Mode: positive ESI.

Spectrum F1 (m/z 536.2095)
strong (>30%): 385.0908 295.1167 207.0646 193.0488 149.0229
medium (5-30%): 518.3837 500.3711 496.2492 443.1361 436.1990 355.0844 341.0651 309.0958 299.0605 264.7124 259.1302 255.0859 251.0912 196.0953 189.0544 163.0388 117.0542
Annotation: Likely formula C26H30O11 ([M+NH4]+, ion C26H34NO11+). Retention time: 804 s.
Peaks: 117.0542 C5H9O3+ | 149.0229 C8H5O3+ | 163.0388 C9H7O3+ | 189.0544 C11H9O3+ | 193.0488 C10H9O4+ | 196.0953 C10H14NO3+ | 207.0646 C11H11O4+ | 251.0912 C13H15O5+ | 255.0859 C12H15O6+ | 295.1167 C15H19O6+ | 299.0605 C9H15O11+ | 309.0958 C15H17O7+

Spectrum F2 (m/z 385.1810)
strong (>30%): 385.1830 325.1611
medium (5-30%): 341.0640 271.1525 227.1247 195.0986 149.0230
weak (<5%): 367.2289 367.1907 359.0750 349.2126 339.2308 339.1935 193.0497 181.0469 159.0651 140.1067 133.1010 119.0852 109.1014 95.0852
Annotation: Likely formula C17H30O8 ([M+Na]+, ion C17H30NaO8+). Retention time: 873 s.
Peaks: 149.0230 C8H5O3+ | 195.0986 C9H16NaO3+ | 227.1247 C10H20NaO4+ | 271.1525 C14H23O5+ | 325.1611 C15H26NaO6+ loss of C2H4O2 | 385.1830 C17H30NaO8+ (precursor)

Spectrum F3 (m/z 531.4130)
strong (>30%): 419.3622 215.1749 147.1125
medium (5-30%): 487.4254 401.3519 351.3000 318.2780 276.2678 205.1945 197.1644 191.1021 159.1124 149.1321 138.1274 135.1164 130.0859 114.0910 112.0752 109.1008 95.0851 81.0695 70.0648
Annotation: The ion is C32H55N2O4+. Likely class: Prenol lipids. Retention time: 954 s.
Peaks: 70.0648 C4H8N+ | 81.0695 C6H9+ | 95.0851 C7H11+ | 109.1008 C8H13+ | 112.0752 C6H10NO+ | 114.0910 C6H12NO+ | 130.0859 C6H12NO2+ | 135.1164 C10H15+ | 138.1274 C9H16N+ | 147.1125 C6H15N2O2+ | 149.1321 C11H17+ | 159.1124 C7H15N2O2+ | 191.1021 C7H15N2O4+ | 197.1644 C11H21N2O+ | 205.1945 C15H25+ | 215.1749 C11H23N2O2+ | 276.2678 C19H34N+ | 318.2780 C21H36NO+ | 351.3000 C21H39N2O2+ | 401.3519 C26H45N2O+ | 419.3622 C26H47N2O2+ | 487.4254 C31H55N2O2+ loss of CO2

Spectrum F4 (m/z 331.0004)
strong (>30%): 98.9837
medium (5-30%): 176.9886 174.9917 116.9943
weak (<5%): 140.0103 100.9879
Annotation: Unknown. Retention time: 874 s.

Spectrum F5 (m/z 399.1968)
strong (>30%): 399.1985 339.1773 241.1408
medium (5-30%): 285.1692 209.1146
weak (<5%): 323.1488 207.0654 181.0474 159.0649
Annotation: Likely formula C18H32O8 ([M+Na]+, ion C18H32NaO8+). Likely class: Glycerolipids. Retention time: 962 s.
Structure candidates for C18H32O8 [M+Na]+, most likely first: COC(CCCCCCCC(=O)OC(COC(C)=O)COC(C)=O)OC (in silico) (0.09) | COC(CCCCCCCC(=O)OCC(COC(C)=O)OC(C)=O)OC (in silico) (0.06) | none of these (0.85)
Peaks: 209.1146 C10H18NaO3+ | 241.1408 C11H22NaO4+ | 285.1692 C15H25O5+ | 339.1773 C16H28NaO6+ loss of C2H4O2 | 399.1985 C18H32NaO8+ (precursor)

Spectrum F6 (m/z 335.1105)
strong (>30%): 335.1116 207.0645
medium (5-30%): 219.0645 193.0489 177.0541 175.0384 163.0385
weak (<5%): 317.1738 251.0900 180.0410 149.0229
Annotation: The ion is C17H19O7+. Retention time: 780 s.
Peaks: 163.0385 C9H7O3+ | 175.0384 C10H7O3+ | 177.0541 C10H9O3+ | 193.0489 C10H9O4+ | 207.0645 C11H11O4+ | 219.0645 C12H11O4+ | 335.1116 C17H19O7+ (precursor)

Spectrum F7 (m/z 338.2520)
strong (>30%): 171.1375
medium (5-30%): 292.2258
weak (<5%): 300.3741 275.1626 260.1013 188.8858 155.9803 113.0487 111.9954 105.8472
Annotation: Likely formula C16H32O6 ([M+NH4]+, ion C16H36NO6+). Likely class: Fatty Acyls. Retention time: 816 s.
Structure candidates for C16H32O6 [M+NH4]+, most likely first: 2-[2-[2-(2-hydroxyethoxy)ethoxy]ethoxy]ethyl octanoate, CCCCCCCC(=O)OCCOCCOCCOCCO (0.15) | none of these (0.85)
Peaks: 171.1375 C10H19O2+

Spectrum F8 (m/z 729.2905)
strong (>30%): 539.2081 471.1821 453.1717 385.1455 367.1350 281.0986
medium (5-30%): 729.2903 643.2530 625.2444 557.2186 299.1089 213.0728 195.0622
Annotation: Likely formula C32H50O17 ([M+Na]+, ion C32H50NaO17+). Likely class: Carboxylic acids and derivatives. Retention time: 922 s.
Structure candidates for C32H50O17 [M+Na]+, most likely first: CC(O)CC(=O)OC(C)CC(=O)OC(C)CC(=O)OC(C)CC(=O)OC(C)CC(=O)OC(C)CC(=O)OC(C)CC(=O)OC(C)CC(=O)O (in silico) (0.23) | none of these (0.77)
Peaks: 195.0622 C8H12NaO4+ | 213.0728 C8H14NaO5+ | 281.0986 C12H18NaO6+ | 299.1089 C12H20NaO7+ | 367.1350 C16H24NaO8+ | 385.1455 C16H26NaO9+ | 453.1717 C20H30NaO10+ | 471.1821 C20H32NaO11+ | 643.2530 C28H44NaO15+ loss of C4H6O2 | 729.2903 C32H50NaO17+ (precursor)

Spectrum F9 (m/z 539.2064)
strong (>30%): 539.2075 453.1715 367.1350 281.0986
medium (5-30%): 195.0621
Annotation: The ion is C24H36NaO12+. Retention time: 993 s.
Peaks: 195.0621 C8H12NaO4+ | 281.0986 C12H18NaO6+ | 367.1350 C16H24NaO8+ | 453.1715 C20H30NaO10+ loss of C4H6O2 | 539.2075 C24H36NaO12+ (precursor)

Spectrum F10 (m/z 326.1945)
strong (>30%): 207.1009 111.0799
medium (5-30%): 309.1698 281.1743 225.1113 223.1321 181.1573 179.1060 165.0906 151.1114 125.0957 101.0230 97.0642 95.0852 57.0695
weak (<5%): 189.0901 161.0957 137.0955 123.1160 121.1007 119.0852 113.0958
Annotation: Best ion formula, uncertain: C17H28NO5+. Retention time: 962 s.
Peaks: 57.0695 C4H9+ | 95.0852 C7H11+ | 97.0642 C6H9O+ | 101.0230 C4H5O3+ | 111.0799 C7H11O+ | 119.0852 C9H11+ | 121.1007 C9H13+ | 125.0957 C8H13O+ | 137.0955 C9H13O+ | 151.1114 C10H15O+ | 161.0957 C11H13O+ | 165.0906 C10H13O2+ | 179.1060 C11H15O2+ | 181.1573 C12H21O+ | 207.1009 C12H15O3+ | 223.1321 C13H19O3+ | 225.1113 C12H17O4+ | 281.1743 C16H25O4+ loss of CH3NO | 309.1698 C17H25O5+ loss of NH3

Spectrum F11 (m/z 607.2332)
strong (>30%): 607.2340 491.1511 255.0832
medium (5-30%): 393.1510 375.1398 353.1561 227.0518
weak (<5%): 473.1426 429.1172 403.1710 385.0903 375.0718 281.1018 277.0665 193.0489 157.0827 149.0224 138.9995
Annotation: Likely formula C28H40O13 ([M+Na]+, ion C28H40NaO13+). Retention time: 797 s.
Peaks: 227.0518 C8H12NaO6+ | 255.0832 C10H16NaO6+ | 353.1561 C16H26NaO7+ | 375.1398 C18H24NaO7+ | 393.1510 C18H26NaO8+ | 403.1710 C20H28NaO7+ | 491.1511 C22H28NaO11+ | 607.2340 C28H40NaO13+ (precursor)

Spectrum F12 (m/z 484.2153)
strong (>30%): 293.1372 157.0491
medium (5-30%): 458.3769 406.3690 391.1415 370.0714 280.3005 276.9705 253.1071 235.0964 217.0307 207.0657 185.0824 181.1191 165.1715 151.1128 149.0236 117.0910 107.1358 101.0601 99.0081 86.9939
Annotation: Likely formula C23H30O10 ([M+NH4]+, ion C23H34NO10+). Retention time: 877 s.
Peaks: 99.0081 C4H3O3+ | 101.0601 C5H9O2+ | 117.0910 C6H13O2+ | 149.0236 C8H5O3+ | 157.0491 C7H9O4+ | 235.0964 C13H15O4+ | 253.1071 C13H17O5+ | 293.1372 C16H21O5+

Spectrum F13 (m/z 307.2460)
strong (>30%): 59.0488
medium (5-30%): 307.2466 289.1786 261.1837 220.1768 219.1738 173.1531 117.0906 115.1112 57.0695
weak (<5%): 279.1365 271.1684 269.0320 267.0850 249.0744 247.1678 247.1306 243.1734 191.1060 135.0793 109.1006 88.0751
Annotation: Likely formula C16H34O5 ([M+H]+, ion C16H35O5+). Likely class: Organooxygen compounds. Retention time: 853 s.
Structure candidates for C16H34O5 [M+H]+, most likely first: 3-[3-[3-(3-butoxypropoxy)propoxy]propoxy]propan-1-ol, CCCCOCCCOCCCOCCCOCCCO (0.22) | CCCCOCC(C)OCC(C)OCC(C)OCC(C)O (0.13) | none of these (0.65)
Peaks: 57.0695 C4H9+ | 59.0488 C3H7O+ | 115.1112 C7H15O+ | 117.0906 C6H13O2+ | 173.1531 C10H21O2+ | 219.1738 C15H23O+ loss of CH12O4 | 307.2466 C16H35O5+ (precursor)

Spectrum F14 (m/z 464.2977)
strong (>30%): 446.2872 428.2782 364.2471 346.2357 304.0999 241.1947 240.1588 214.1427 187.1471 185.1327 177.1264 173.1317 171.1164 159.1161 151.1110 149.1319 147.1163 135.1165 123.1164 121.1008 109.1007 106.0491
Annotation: The ion is C26H42NO6+. Retention time: 934 s.
Peaks: 106.0491 C3H8NO3+ | 109.1007 C8H13+ | 121.1008 C9H13+ | 123.1164 C9H15+ | 135.1165 C10H15+ | 147.1163 C11H15+ | 149.1319 C11H17+ | 151.1110 C10H15O+ | 159.1161 C12H15+ | 171.1164 C13H15+ | 173.1317 C13H17+ | 177.1264 C12H17O+ | 185.1327 C14H17+ | 187.1471 C14H19+ | 214.1427 C11H20NO3+ | 240.1588 C13H22NO3+ | 241.1947 C18H25+ | 346.2357 C21H32NO3+ | 364.2471 C21H34NO4+ | 428.2782 C26H38NO4+ loss of 2 H2O | 446.2872 C26H40NO5+ loss of H2O

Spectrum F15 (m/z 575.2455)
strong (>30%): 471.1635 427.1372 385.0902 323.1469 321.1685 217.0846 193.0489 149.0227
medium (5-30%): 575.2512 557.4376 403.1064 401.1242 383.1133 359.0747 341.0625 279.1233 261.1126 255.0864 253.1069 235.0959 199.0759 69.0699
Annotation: Likely formula C30H38O11 ([M+H]+, ion C30H39O11+). Retention time: 1017 s.
Peaks: 69.0699 C5H9+ | 149.0227 C8H5O3+ | 193.0489 C10H9O4+ | 217.0846 C13H13O3+ | 235.0959 C13H15O4+ | 253.1069 C13H17O5+ | 255.0864 C12H15O6+ | 321.1685 C18H25O5+ | 323.1469 C17H23O6+ | 359.0747 C18H15O8+ | 385.0902 C20H17O8+ | 427.1372 C23H23O8+ | 471.1635 C25H27O9+ | 575.2512 C30H39O11+ (precursor)

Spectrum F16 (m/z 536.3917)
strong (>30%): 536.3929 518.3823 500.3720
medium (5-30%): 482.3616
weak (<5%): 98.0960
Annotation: The ion is C31H54NO6+. Retention time: 828 s.
Peaks: 482.3616 C31H48NO3+ loss of 3 H2O | 500.3720 C31H50NO4+ loss of 2 H2O | 518.3823 C31H52NO5+ loss of H2O | 536.3929 C31H54NO6+ (precursor)

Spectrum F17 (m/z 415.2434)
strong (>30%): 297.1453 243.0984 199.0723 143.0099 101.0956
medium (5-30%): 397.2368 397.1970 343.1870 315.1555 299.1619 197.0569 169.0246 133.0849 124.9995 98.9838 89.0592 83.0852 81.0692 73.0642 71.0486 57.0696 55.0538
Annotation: [M+H]+ of C18H39O8P; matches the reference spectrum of CCCCOCCOP(=O)(OCCOCCCC)OCCOCCC(C)O. Retention time: 868 s.
Peaks: 55.0538 C4H7+ | 57.0696 C4H9+ (*CCCC) | 71.0486 C4H7O+ | 73.0642 C4H9O+ | 81.0692 C6H9+ | 83.0852 C6H11+ | 89.0592 C4H9O2+ (*OCCC(C)O) | 98.9838 H4O4P+ | 101.0956 C6H13O+ (*CCOCCCC) | 124.9995 C2H6O4P+ | 143.0099 C2H8O5P+ | 169.0246 C4H10O5P+ | 197.0569 C6H14O5P+ | 199.0723 C6H16O5P+ | 243.0984 C8H20O6P+ | 297.1453 C12H26O6P+ | 299.1619 C12H28O6P+ | 315.1555 C12H28O7P+ (*OP(=O)(OCCOCCCC)OCCOCCC(C)O) | 343.1870 C14H32O7P+ loss of C4H8O

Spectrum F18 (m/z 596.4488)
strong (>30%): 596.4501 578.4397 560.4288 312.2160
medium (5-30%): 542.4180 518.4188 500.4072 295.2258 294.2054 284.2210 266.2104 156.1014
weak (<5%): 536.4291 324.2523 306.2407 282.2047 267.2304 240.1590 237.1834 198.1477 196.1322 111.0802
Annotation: The ion is C34H62NO7+. Retention time: 905 s.
Peaks: 111.0802 C7H11O+ | 156.1014 C8H14NO2+ | 240.1590 C13H22NO3+ | 266.2104 C16H28NO2+ | 284.2210 C16H30NO3+ | 294.2054 C17H28NO3+ | 295.2258 C18H31O3+ | 312.2160 C17H30NO4+ | 324.2523 C19H34NO3+ | 500.4072 C32H54NO3+ loss of C2H8O4 | 518.4188 C32H56NO4+ loss of C2H6O3 | 536.4291 C32H58NO5+ loss of C2H4O2 | 542.4180 C34H56NO4+ loss of 3 H2O | 560.4288 C34H58NO5+ loss of 2 H2O | 578.4397 C34H60NO6+ loss of H2O | 596.4501 C34H62NO7+ (precursor)

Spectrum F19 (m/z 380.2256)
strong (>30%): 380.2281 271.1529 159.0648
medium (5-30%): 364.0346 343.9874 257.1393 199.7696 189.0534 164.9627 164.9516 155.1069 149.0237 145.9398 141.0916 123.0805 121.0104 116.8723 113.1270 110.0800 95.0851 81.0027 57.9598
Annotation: Likely formula C17H30O8 ([M+NH4]+, ion C17H34NO8+). This ion alone may not settle the call. Retention time: 871 s.
Peaks: 95.0851 C7H11+ | 123.0805 C8H11O+ | 149.0237 C8H5O3+ | 155.1069 C9H15O2+ | 159.0648 C7H11O4+ | 189.0534 C11H9O3+ | 271.1529 C14H23O5+ | 380.2281 C17H34NO8+ (precursor)

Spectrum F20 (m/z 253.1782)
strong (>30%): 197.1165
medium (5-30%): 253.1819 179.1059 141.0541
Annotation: Likely formula C15H24O3 ([M+H]+, ion C15H25O3+). Retention time: 998 s.
Peaks: 141.0541 C7H9O3+ | 179.1059 C11H15O2+ loss of C4H10O | 197.1165 C11H17O3+ loss of C4H8 | 253.1819 C15H25O3+ (precursor)

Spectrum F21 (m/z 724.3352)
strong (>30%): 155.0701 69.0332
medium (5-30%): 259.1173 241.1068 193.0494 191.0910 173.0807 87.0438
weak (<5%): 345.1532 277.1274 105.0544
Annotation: Likely formula C32H50O17 ([M+NH4]+, ion C32H54NO17+). Likely class: Carboxylic acids and derivatives. Retention time: 921 s.
Structure candidates for C32H50O17 [M+NH4]+, most likely first: CC(O)CC(=O)OC(C)CC(=O)OC(C)CC(=O)OC(C)CC(=O)OC(C)CC(=O)OC(C)CC(=O)OC(C)CC(=O)OC(C)CC(=O)O (in silico) (0.23) | none of these (0.77)
Peaks: 69.0332 C4H5O+ | 87.0438 C4H7O2+ | 155.0701 C8H11O3+ | 173.0807 C8H13O4+ | 191.0910 C8H15O5+ | 193.0494 C10H9O4+ | 241.1068 C12H17O5+ | 259.1173 C12H19O6+

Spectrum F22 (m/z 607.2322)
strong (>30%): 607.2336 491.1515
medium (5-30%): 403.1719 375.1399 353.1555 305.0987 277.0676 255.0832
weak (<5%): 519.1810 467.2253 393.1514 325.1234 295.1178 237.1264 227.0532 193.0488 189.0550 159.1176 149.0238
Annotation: Likely formula C28H40O13 ([M+Na]+, ion C28H40NaO13+). Retention time: 849 s.
Peaks: 193.0488 C10H9O4+ | 227.0532 C10H11O6+ | 255.0832 C10H16NaO6+ | 277.0676 C12H14NaO6+ | 305.0987 C14H18NaO6+ | 325.1234 C14H22NaO7+ | 353.1555 C16H26NaO7+ | 375.1399 C18H24NaO7+ | 403.1719 C20H28NaO7+ | 491.1515 C22H28NaO11+ | 607.2336 C28H40NaO13+ (precursor)

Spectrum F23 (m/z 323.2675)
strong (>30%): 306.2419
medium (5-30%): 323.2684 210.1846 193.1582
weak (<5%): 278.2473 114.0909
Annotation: The ion is C19H35N2O2+. Retention time: 904 s.
Peaks: 114.0909 C6H12NO+ | 193.1582 C13H21O+ | 210.1846 C13H24NO+ | 306.2419 C19H32NO2+ loss of NH3 | 323.2684 C19H35N2O2+ (precursor)

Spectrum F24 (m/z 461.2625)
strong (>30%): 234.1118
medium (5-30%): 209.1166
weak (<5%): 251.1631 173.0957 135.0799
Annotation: Likely formula C25H33NO6 ([M+NH4]+, ion C25H37N2O6+). Likely class: Benzene and substituted derivatives. Retention time: 927 s.
Structure candidates for C25H33NO6 [M+NH4]+, most likely first: CC(C)OCC(O)COc1ccc(C(C)(C)c2ccc(OCC3CNC(=O)O3)cc2)cc1 (in silico) (0.20) | none of these (0.80)
Peaks: 209.1166 C12H17O3+ | 234.1118 C13H16NO3+

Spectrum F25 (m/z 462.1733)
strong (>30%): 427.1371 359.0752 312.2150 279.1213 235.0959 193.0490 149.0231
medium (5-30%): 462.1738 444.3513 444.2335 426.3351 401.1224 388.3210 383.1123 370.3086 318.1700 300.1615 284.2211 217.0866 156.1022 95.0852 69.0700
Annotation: Likely formula C23H24O9 ([M+NH4]+, ion C23H28NO9+). Retention time: 850 s.
Peaks: 69.0700 C5H9+ | 95.0852 C7H11+ | 149.0231 C8H5O3+ | 156.1022 C8H14NO2+ | 193.0490 C10H9O4+ | 235.0959 C13H15O4+ | 279.1213 C15H19O5+ | 318.1700 C18H24NO4+ | 359.0752 C18H15O8+ | 383.1123 C21H19O7+ loss of C2H9NO2 | 401.1224 C21H21O8+ loss of C2H7NO | 427.1371 C23H23O8+ loss of H2O + NH3 | 462.1738 C23H28NO9+ (precursor)

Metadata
Source given for the study: environmental samples
Mass spectrometer: LTQ Orbitrap Elite
Study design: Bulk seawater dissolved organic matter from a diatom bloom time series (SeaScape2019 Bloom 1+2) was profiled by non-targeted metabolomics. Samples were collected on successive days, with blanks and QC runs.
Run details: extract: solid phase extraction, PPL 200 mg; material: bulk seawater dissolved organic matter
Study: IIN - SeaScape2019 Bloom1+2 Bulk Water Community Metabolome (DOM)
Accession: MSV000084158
